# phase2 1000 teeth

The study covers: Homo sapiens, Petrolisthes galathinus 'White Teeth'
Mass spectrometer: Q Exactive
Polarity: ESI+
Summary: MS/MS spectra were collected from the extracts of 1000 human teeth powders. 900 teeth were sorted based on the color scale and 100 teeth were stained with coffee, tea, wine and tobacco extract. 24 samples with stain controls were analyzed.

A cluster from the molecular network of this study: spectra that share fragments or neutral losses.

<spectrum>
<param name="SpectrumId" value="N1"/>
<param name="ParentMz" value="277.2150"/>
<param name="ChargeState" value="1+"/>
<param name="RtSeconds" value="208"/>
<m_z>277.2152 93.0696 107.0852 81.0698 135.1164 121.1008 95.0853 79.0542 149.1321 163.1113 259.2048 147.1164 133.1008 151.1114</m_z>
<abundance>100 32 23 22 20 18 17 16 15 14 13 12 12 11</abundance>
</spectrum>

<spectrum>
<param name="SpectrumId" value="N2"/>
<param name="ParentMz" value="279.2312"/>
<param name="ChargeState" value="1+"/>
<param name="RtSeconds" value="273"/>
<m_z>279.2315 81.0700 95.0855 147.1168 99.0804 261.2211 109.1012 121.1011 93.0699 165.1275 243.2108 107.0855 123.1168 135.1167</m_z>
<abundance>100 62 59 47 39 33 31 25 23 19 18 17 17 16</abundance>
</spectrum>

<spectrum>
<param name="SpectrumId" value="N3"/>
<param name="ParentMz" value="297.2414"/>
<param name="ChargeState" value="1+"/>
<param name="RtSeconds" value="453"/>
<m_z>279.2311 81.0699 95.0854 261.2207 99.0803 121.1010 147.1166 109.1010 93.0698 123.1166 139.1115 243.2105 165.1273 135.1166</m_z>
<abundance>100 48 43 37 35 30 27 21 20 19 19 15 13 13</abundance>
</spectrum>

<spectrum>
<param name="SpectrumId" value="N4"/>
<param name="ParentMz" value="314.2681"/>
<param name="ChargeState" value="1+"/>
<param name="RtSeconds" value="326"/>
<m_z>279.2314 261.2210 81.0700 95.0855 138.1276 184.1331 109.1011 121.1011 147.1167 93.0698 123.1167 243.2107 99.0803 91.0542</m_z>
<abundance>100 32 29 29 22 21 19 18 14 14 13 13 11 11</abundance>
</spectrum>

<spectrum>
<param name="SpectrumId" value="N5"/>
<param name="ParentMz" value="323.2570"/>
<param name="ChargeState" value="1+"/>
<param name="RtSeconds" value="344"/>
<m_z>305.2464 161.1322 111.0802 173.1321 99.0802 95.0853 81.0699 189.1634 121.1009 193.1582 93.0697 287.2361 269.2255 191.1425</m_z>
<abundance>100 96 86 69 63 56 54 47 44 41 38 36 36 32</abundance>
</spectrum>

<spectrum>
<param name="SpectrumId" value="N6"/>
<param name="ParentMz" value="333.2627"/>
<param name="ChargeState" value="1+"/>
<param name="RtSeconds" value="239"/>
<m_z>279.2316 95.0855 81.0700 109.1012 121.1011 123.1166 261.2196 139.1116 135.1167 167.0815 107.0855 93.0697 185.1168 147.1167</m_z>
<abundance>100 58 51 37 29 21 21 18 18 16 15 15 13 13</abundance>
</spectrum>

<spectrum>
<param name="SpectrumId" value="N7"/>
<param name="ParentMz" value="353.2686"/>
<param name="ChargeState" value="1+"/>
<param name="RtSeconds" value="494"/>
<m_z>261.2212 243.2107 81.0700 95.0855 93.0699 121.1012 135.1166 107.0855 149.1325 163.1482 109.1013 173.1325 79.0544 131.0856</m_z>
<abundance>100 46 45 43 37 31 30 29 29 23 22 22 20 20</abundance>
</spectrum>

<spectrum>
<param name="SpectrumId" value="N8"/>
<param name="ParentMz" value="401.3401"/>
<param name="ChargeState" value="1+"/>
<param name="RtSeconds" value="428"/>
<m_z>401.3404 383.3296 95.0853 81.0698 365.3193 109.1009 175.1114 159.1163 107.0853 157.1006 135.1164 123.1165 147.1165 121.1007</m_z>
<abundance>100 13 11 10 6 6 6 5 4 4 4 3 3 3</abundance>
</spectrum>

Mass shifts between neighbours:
N7 - N2: 74.0374 (+C3H6O2)
N3 - N2: 18.0102 (+H2O)
N2 - N1: 2.0163 (+H2)
N8 - N2: 122.1089 (+C9H14)
N4 - N3: 17.0267 (+H3N)
N6 - N3: 36.0213 (+H4O2)
N5 - N3: 26.0156 (+C2H2)

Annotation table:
N7: [M+H]+ of MG 18:3, C21H36O4.
N2: Composition C18H31O2+; not identified further.
N3: Main product ions: 279.2311 C18H31O2+, 95.0854 C7H11+, 81.0699 C6H9+. Composition C18H33O3+; not identified further.
N1: Composition C18H29O2+; not identified further.
N8: Neutral losses: H2O (water) to 383.3296. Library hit: 7-Oxocholesterol; C27H44O2; [M+H]+; CC(C)CCCC(C)C1CCC2C3C(=O)C=C4CC(O)CCC4(C)C3CCC12C. Could also be Calcidiol (C=C1CCC(O)CC1=CC=C1CCCC2(C)C1CCC2C(C)CCCC(C)(C)O). Compound class: Lipids and lipid-like molecules / Steroids and steroid derivatives.
N4: Composition C18H36NO3+; not identified further.
N6: Fragment formulas: 279.2316 C18H31O2+, 95.0855 C7H11+, 81.0700 C6H9+. Composition C18H37O5+; not identified further. Likely class: Fatty Acyls.
N5: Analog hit: FA 18:2;O | [M+H]+ | delta +26.0157 | +C2H2. (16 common, 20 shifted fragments) Ion C20H35O3+, neutral C20H34O3. Reads as C2H2 more (two carbons and a double bond). The formula is firmer than the structure.
